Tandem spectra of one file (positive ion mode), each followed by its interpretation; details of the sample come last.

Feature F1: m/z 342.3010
small: 91.0543 [C7H7+]
medium: 173.1538 [C10H21O2+ (C10H19NO lost)]
large: 93.0700 [C7H9+]	107.0856 [C8H11+]	115.1119 [C7H15O+]	135.1169 [C10H15+]	191.1642 [C10H23O3+ (C10H17N lost)]
Assignment: Best ion formula, uncertain: C20H40NO3+. Confidence 0.69. Eluted at 11.4 min.

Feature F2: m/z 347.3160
small: 107.0704 [C4H11O3+]
medium: 85.1014 [C6H13+]
large: 89.0598	133.0860	151.0966 [C6H15O4+ (C14H28 lost)]
Assignment: Ion formula C20H43O4+; adduct and structure open. Confidence 1.00. Eluted at 11.4 min.

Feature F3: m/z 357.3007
small: 81.0700 [C6H9+]	82.9803	95.0857	107.0857	109.1014	119.0855	121.1012 [C9H13+]	123.1171	135.1172	139.9086	151.0606	173.1926	247.2420 [C18H31+ (C3H10O4 lost)]
medium: 83.0494 [C5H7O+]
large: 101.0598 [C5H9O2+]	111.0441 [C6H7O2+]	129.0547 [C6H9O3+]	147.0653 [C6H11O4+]
Assignment: Ion C21H41O4+, likely [M+H]+ of C21H40O4; structure open. Confidence 0.96. Eluted at 11.7 min.

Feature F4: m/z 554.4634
small: 109.0646 [C7H9O+]	199.1688 [C12H23O2+]
medium: 81.0702 [C6H9+]	83.0859 [C6H11+]	85.0650 [C5H9O+]	85.1014 [C6H13+]	87.0443 [C4H7O2+]	91.0543 [C7H7+]	93.0701 [C7H9+]	95.0856 [C7H11+]	97.1013 [C7H13+]	105.0701 [C8H9+]	107.0857 [C8H11+]	109.1014 [C8H13+]	111.0807 [C7H11O+]	111.1170 [C8H15+]	115.1119 [C7H15O+]	119.0856 [C9H11+]	121.1013 [C9H13+]	123.0803 [C8H11O+]	133.1011 [C10H13+]	135.1173 [C10H15+]	149.0964 [C10H13O+]	151.1112 [C10H15O+]	153.0912 [C9H13O2+]	159.1177 [C12H15+]	167.1073 [C10H15O2+]	177.1127	299.2945 [C19H39O2+]	321.2061	327.2020 [C14H31O8+]	418.9970	474.3496	537.4372 [C29H61O8+ (NH3 lost)]
large: 89.0599	133.0861
Assignment: Ion C29H64NO8+, likely [M+NH4]+ of C29H60O8; structure open. Confidence 0.93. Eluted at 11.6 min.
Structure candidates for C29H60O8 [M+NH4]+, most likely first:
CCCCCCCCCCCCCCCOCCOCCOCCOCCOCCOCCOCCO, p=41%
CC(C)CCCC(C)CCCC(C)CCOCCOCCOCCOCCOCCOCCOCCO, p=4%
other, p=55%

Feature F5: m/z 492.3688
medium: 83.0860 [C6H11+]	85.0650 [C5H9O+]	89.0599	95.0493 [C6H7O+]	97.0650 [C6H9O+]	97.1013 [C7H13+]	105.0699 [C8H9+]	107.0855 [C8H11+]	109.1013 [C8H13+]	119.0857 [C9H11+]	121.1014 [C9H13+]	125.0963 [C8H13O+]	129.1273 [C8H17O+]	135.1170 [C10H15+]	137.0964 [C9H13O+]	145.1013 [C11H13+]	161.1331 [C12H17+]	179.1445	181.1013 [C14H13+]	183.1167 [C14H15+]	197.1326 [C15H17+]	214.1806 [C12H24NO2+]	223.1489 [C17H19+]	267.1743 [C19H23O+]	285.1810	364.2836
large: 81.0701 [C6H9+]	91.0544 [C7H7+]	93.0700 [C7H9+]	95.0856 [C7H11+]	111.1169 [C8H15+]	133.1013 [C10H13+]	151.1119 [C10H15O+]	154.1231 [C9H16NO+]	168.1385 [C10H18NO+]	199.1697 [C12H23O2+]
Assignment: Ion formula C29H50NO5+; adduct and structure open. Confidence 0.98. Eluted at 11.4 min.

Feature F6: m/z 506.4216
medium: 81.0701 [C6H9+]	83.0856 [C6H11+]	85.0650 [C5H9O+]	91.0544 [C7H7+]	97.1014 [C7H13+]	99.0806 [C6H11O+]	105.0700 [C8H9+]	107.0857 [C8H11+]	110.0965 [C7H12N+]	119.0856 [C9H11+]	127.1119 [C8H15O+]	145.1223 [C8H17O2+]	150.1280 [C10H16N+]	153.1273 [C10H17O+]	170.1540 [C10H20NO+]	175.1482 [C13H19+]	193.1587 [C13H21O+]	199.1693 [C12H23O2+]	201.1484 [C11H21O3+]	212.2010 [C13H26NO+]	239.2014 [C15H27O2+]	356.3167 [C21H42NO3+ (C10H14O lost)]	360.2907 [C23H38NO2+ (C8H18O2 lost)]	506.4244 [precursor]
large: 89.0599	93.0700 [C7H9+]	95.0857 [C7H11+]	109.1013 [C8H13+]	111.1169 [C8H15+]	133.1013 [C10H13+]	135.1169 [C10H15+]	151.1119 [C10H15O+]	157.1225 [C9H17O2+]	168.1385 [C10H18NO+]	228.1962 [C13H26NO2+]	378.3009 [C23H40NO3+ (C8H16O lost)]
Assignment: Ion formula C31H56NO4+; adduct and structure open. Confidence 0.96. Eluted at 11.6 min.

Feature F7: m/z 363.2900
small: 81.0701 [C6H9+]	83.0857 [C6H11+]	87.0440	93.0699 [C7H9+]	97.1016	123.0803	123.1170 [C9H15+]	127.1100	127.1401	135.0808 [C9H11O+]	135.1170 [C10H15+]	147.1172 [C11H15+]	149.0969 [C10H13O+]	173.1318	179.1431 [C12H19O+ (C11H20O2 lost)]	189.1632	203.1798 [C15H23+ (C8H16O3 lost)]	275.1991	313.2534	313.2869
medium: 89.0594	95.0857 [C7H11+]	107.0860 [C8H11+]	109.1013 [C8H13+]	119.0857 [C9H11+]	121.1012 [C9H13+]	133.1015 [C10H13+]	159.1171 [C12H15+]	161.1322 [C12H17+]	175.1486 [C13H19+ (C10H20O3 lost)]	191.1432 [C13H19O+ (C10H20O2 lost)]
large: 303.2681 [C21H35O+ (C2H4O2 lost)]	331.2635 [C22H35O2+ (CH4O lost)]
Assignment: Ion formula C23H39O3+; adduct and structure open. Confidence 1.00. Eluted at 11.4 min.

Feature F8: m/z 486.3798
small: 81.0701	83.0858	85.0650	91.0543	111.0805	121.1012	147.1171	207.1747	235.1691 [C15H23O2+]	279.1973
medium: 93.0699 [C7H9+]	95.0858 [C7H11+]	107.0857 [C8H11+]	109.1013 [C8H13+]	111.0442 [C6H7O2+]	111.1169 [C8H15+]	133.1012 [C10H13+]	141.0545 [C7H9O3+]	151.1119 [C10H15O+]	197.1172 [C11H17O3+]	221.1539 [C14H21O2+]
large: 179.1067 [C11H15O2+]	253.1800 [C15H25O3+]
Assignment: Best ion formula, uncertain: C27H52NO6+. Confidence 0.83. Eluted at 11.5 min.

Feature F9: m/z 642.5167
medium: 81.0702 [C6H9+]	83.0489 [C5H7O+]	83.0858 [C6H11+]	85.0648 [C5H9O+]	87.0442 [C4H7O2+]	91.0545 [C7H7+]	93.0701 [C7H9+]	95.0491 [C6H7O+]	95.0858 [C7H11+]	99.0440 [C5H7O2+]	105.0700 [C8H9+]	107.0857 [C8H11+]	109.0650 [C7H9O+]	109.1013 [C8H13+]	111.0807 [C7H11O+]	117.0914 [C6H13O2+]	119.0854 [C9H11+]	121.1016 [C9H13+]	123.1171 [C9H15+]	125.0968 [C8H13O+]	131.0703 [C6H11O3+]	133.1015 [C10H13+]	135.0802 [C9H11O+]	135.1169 [C10H15+]	147.1172 [C11H15+]	149.0966 [C10H13O+]	151.1125 [C10H15O+]	157.1022 [C12H13+]	177.1127 [C8H17O4+]	199.1698 [C12H23O2+]	357.9014	625.4930
large: 85.1014 [C6H13+]	89.0599 [C4H9O2+]	111.1169 [C8H15+]	133.0861 [C6H13O3+]
Assignment: Ion C33H72NO10+, likely [M+NH4]+ of C33H68O10; structure open. Confidence 0.95. Eluted at 11.6 min.
Structure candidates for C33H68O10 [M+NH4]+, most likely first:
CCCCCCCCCCCCCCCOCCOCCOCCOCCOCCOCCOCCOCCOCCO, p=48%
other, p=52%

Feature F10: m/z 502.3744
medium: 81.0702 [C6H9+]	85.0650 [C5H9O+]	89.0598	91.0543 [C7H7+]	95.0491 [C6H7O+]	95.0856 [C7H11+]	97.0647 [C6H9O+]	105.0701 [C8H9+]	107.0855 [C8H11+]	109.1015 [C8H13+]	111.0805 [C7H11O+]	113.0597 [C6H9O2+]	119.0857 [C9H11+]	121.0648 [C8H9O+]	121.1013 [C9H13+]	123.0806 [C8H11O+]	125.0959 [C8H13O+]	131.0855 [C10H11+]	135.1164 [C10H15+]	137.0961 [C9H13O+]	147.1170 [C11H15+]	155.1067 [C9H15O2+]	157.1016 [C12H13+]	173.1325 [C13H17+]	175.1119 [C12H15O+]	193.1222 [C12H17O2+]	199.1693 [C12H23O2+]	201.1276 [C14H17O+]
large: 93.0700 [C7H9+]	109.0648 [C7H9O+]	111.1170 [C8H15+]	133.1011 [C10H13+]	151.1118 [C10H15O+]	169.1223 [C10H17O2+]	219.1380 [C14H19O2+]	237.1486 [C14H21O3+]
Assignment: Ion C27H52NO7+, likely [M+NH4]+ of C27H48O7; structure open. Confidence 0.92. Eluted at 11.4 min.

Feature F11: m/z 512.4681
medium: 81.0701 [C6H9+]	83.0856 [C6H11+]	85.0650 [C5H9O+]	93.0700 [C7H9+]	95.0493 [C6H7O+]	97.1014 [C7H13+]	101.0962 [C6H13O+]	105.0700 [C8H9+]	107.0856 [C8H11+]	109.1012 [C8H13+]	111.1169 [C8H15+]	119.0859 [C9H11+]	121.1013 [C9H13+]	123.0807 [C8H11O+]	123.1169 [C9H15+]	125.0961 [C8H13O+]	133.1014 [C10H13+]	135.1172 [C10H15+]	145.1013 [C11H13+]	147.1170 [C11H15+]	149.0963 [C10H13O+]	161.1326 [C12H17+]	165.0912 [C10H13O2+]	167.1072 [C10H15O2+]	253.1797 [C15H25O3+]	261.1853 [C17H25O2+]	271.2067 [C19H27O+]	279.1974	287.2001	289.2165	305.2118
large: 89.0598	95.0856 [C7H11+]	107.0704 [C4H11O3+]	163.1330 [C8H19O3+]	350.3423 [C23H44NO+ (C8H18O3 lost)]
Assignment: Best ion formula, uncertain: C31H62NO4+. Confidence 0.82. Eluted at 11.5 min.

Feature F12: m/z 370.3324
small: 89.0598	91.0542	95.0856	105.0699	107.0704	109.1013	325.3304
medium: 83.0857 [C6H11+]	93.0700 [C7H9+]	119.0856 [C9H11+]	149.1326 [C11H17+]	163.1330 [C8H19O3+]	191.1794 [C14H23+ (C8H21NO3 lost)]
large: 107.0856 [C8H11+]	121.1013 [C9H13+]	135.1169 [C10H15+]
Assignment: Best ion formula, uncertain: C22H44NO3+. Confidence 0.78. Eluted at 11.7 min.

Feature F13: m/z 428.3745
small: 79.0545 [C6H7+]	85.0285 [C4H5O2+]	97.0648	109.0654	123.1173 [C9H15+]	199.1702 [C12H23O2+]	212.2017 [C13H26NO+]	410.3790
medium: 83.0496 [C5H7O+]	89.0599	93.0699 [C7H9+]	95.0857 [C7H11+]	105.0701 [C8H9+]	107.0855 [C8H11+]	109.1011 [C8H13+]	111.0806 [C7H11O+]	113.0596 [C6H9O2+]	119.0857 [C9H11+]	121.1013 [C9H13+]	127.0757 [C7H11O2+]	133.1010 [C10H13+]	135.1169 [C10H15+]	149.1322 [C11H17+]	151.1118 [C10H15O+]	177.1277 [C12H17O+]	183.1743 [C12H23O+]	221.1331	221.1529 [C14H21O2+]	249.1637
large: 81.0702 [C6H9+]	85.0651 [C5H9O+]	101.0598 [C5H9O2+]	111.1170 [C8H15+]	129.1275 [C8H17O+]	159.1171 [C12H15+]	195.1380 [C12H19O2+]
Assignment: Best ion formula, uncertain: C25H50NO4+. Confidence 0.61. Eluted at 11.6 min.

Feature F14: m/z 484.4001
medium: 97.0649 [C6H9O+]	105.0700 [C8H9+]	111.0805 [C7H11O+]	119.0858 [C9H11+]	121.1013 [C9H13+]	125.0961 [C8H13O+]	135.1166 [C10H15+]	137.1327 [C10H17+]	147.1169 [C11H15+]	149.1327 [C11H17+]	161.1326 [C12H17+]	163.1484 [C12H19+]	165.1277 [C11H17O+]	175.1487 [C13H19+]	187.1331 [C10H19O3+]	251.1637 [C15H23O3+]	281.2480 [C18H33O2+]	305.2125	449.3619 [C28H49O4+ (H2O + NH3 lost)]
large: 81.0701 [C6H9+]	83.0857 [C6H11+]	91.0544 [C7H7+]	93.0700 [C7H9+]	95.0856 [C7H11+]	97.1012 [C7H13+]	107.0856 [C8H11+]	109.1013 [C8H13+]	111.1168 [C8H15+]	123.1169 [C9H15+]	133.1013 [C10H13+]	151.1119 [C10H15O+]	169.1223 [C10H17O2+]	245.2265 [C18H29+]	263.2371 [C18H31O+]	299.2583 [C18H35O3+ (C10H19NO2 lost)]	467.3734 [C28H51O5+ (NH3 lost)]
Assignment: Ion C28H54NO5+, likely [M+NH4]+ of C28H50O5; structure open. Confidence 0.99. Eluted at 11.4 min.

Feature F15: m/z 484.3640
medium: 83.0858 [C6H11+]	89.0600	97.1016 [C7H13+]	105.0699 [C8H9+]	107.0857 [C8H11+]	111.0805 [C7H11O+]	115.1121 [C7H15O+]	119.0855 [C9H11+]	121.1015 [C9H13+]	123.0805 [C8H11O+]	123.1168 [C9H15+]	131.0856 [C10H11+]	135.1169 [C10H15+]	147.1168 [C11H15+]	173.1327 [C13H17+]	173.1539 [C10H21O2+]	175.1485 [C13H19+]	187.1478 [C14H19+]	199.1702 [C12H23O2+]	201.1281 [C14H17O+]	251.1647 [C15H23O3+]	259.2049	305.2114
large: 81.0703 [C6H9+]	91.0544 [C7H7+]	93.0702 [C7H9+]	95.0856 [C7H11+]	109.1015 [C8H13+]	111.1170 [C8H15+]	133.1014 [C10H13+]	145.1012 [C11H13+]	159.1169 [C12H15+]	161.1328 [C12H17+]	201.1639 [C15H21+]	228.1965 [C13H26NO2+]	257.2111 [C15H29O3+]
Assignment: Ion formula C27H50NO6+; adduct and structure open. Confidence 0.92. Eluted at 11.6 min.

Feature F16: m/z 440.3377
medium: 85.0647 [C5H9O+]	89.0599	97.0650 [C6H9O+]	105.0700 [C8H9+]	109.1013 [C8H13+]	111.0805 [C7H11O+]	111.1169 [C8H15+]	131.1070 [C7H15O2+]	133.1011 [C10H13+]	145.1012 [C11H13+]	147.1168 [C11H15+]	159.1171 [C12H15+]	161.1325 [C12H17+]	165.1278 [C11H17O+]	173.1539 [C10H21O2+]	175.1123 [C12H15O+]	189.1278 [C13H17O+]	191.1438 [C13H19O+]	219.1375 [C14H19O2+]	219.1753 [C15H23O+]	237.1483 [C14H21O3+]	249.2068 [C13H29O4+ (C12H17NO lost)]	261.1864	422.3811
large: 81.0702 [C6H9+]	91.0545 [C7H7+]	93.0701 [C7H9+]	95.0857 [C7H11+]	107.0858 [C8H11+]	115.1117 [C7H15O+]	119.0857 [C9H11+]	121.1015 [C9H13+]	207.1387 [C13H19O2+]	233.1537 [C15H21O2+]	233.1903 [C16H25O+]	261.1637
Assignment: Best ion formula, uncertain: C25H46NO5+. Confidence 0.83. Eluted at 11.4 min.

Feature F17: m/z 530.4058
large: 81.0702 [C6H9+]	83.0857 [C6H11+]	85.0650 [C5H9O+]	89.0597	93.0699 [C7H9+]	95.0857 [C7H11+]	97.0649 [C6H9O+]	105.0703 [C8H9+]	107.0704 [C4H11O3+]	107.0858 [C8H11+]	109.0648 [C7H9O+]	109.1011 [C8H13+]	111.0806 [C7H11O+]	111.1171 [C8H15+]	119.0857 [C9H11+]	121.1013 [C9H13+]	123.1170 [C9H15+]	127.1118 [C8H15O+]	133.1014 [C10H13+]	135.1170 [C10H15+]	137.0963 [C9H13O+]	139.1118 [C9H15O+]	147.1172 [C11H15+]	151.1123 [C10H15O+]	155.1070 [C9H15O2+]	159.1171 [C12H15+]	163.1333 [C8H19O3+]	193.1585 [C13H21O+]	211.1693 [C13H23O2+]	277.2176	279.1959 [C17H27O3+]	297.2061 [C17H29O4+]	309.2429 [C19H33O3+]	323.2213	350.3434	351.3458
Assignment: Ion formula C29H56NO7+; adduct and structure open. Another ion of the same compound would help confirm this. Confidence 0.94. Eluted at 11.4 min.

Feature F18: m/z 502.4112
medium: 85.1013 [C6H13+]	93.0699 [C7H9+]	105.0699 [C8H9+]	107.0856 [C8H11+]	111.0804 [C7H11O+]	119.0856 [C9H11+]	121.1012 [C9H13+]	125.1326 [C9H17+]	133.1013 [C10H13+]	135.1168 [C10H15+]	137.0963 [C9H13O+]	137.1327 [C10H17+]	141.1274 [C9H17O+]	147.1169 [C11H15+]	149.1325 [C11H17+]	151.1120 [C10H15O+]	155.1431 [C10H19O+]	161.1327 [C12H17+]	163.1480 [C12H19+]	165.1275 [C11H17O+]	175.1484 [C13H19+]	253.2525 [C17H33O+]
large: 81.0701 [C6H9+]	83.0857 [C6H11+]	95.0856 [C7H11+]	97.1013 [C7H13+]	109.1013 [C8H13+]	111.1169 [C8H15+]	123.1169 [C9H15+]	155.1067 [C9H15O2+]	173.1174 [C9H17O3+]	187.1329 [C10H19O3+]	245.2265 [C18H29+]	263.2372 [C18H31O+]	281.2476 [C18H33O2+]	299.2583 [C18H35O3+]
Assignment: Ion formula C28H56NO6+; adduct and structure open. Confidence 0.95. Eluted at 11.7 min.

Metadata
Source given for the study: environmental samples
Acquired on: Q Exactive
Preparation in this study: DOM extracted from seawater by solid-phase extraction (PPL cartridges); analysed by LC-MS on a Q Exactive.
Sample: material: coral reef seawater dissolved organic matter; extract: solid-phase extraction (PPL); setting: coral reef; method: Q Exactive LC-MS
Project: DOM - Curacao Coral Reef
Keywords: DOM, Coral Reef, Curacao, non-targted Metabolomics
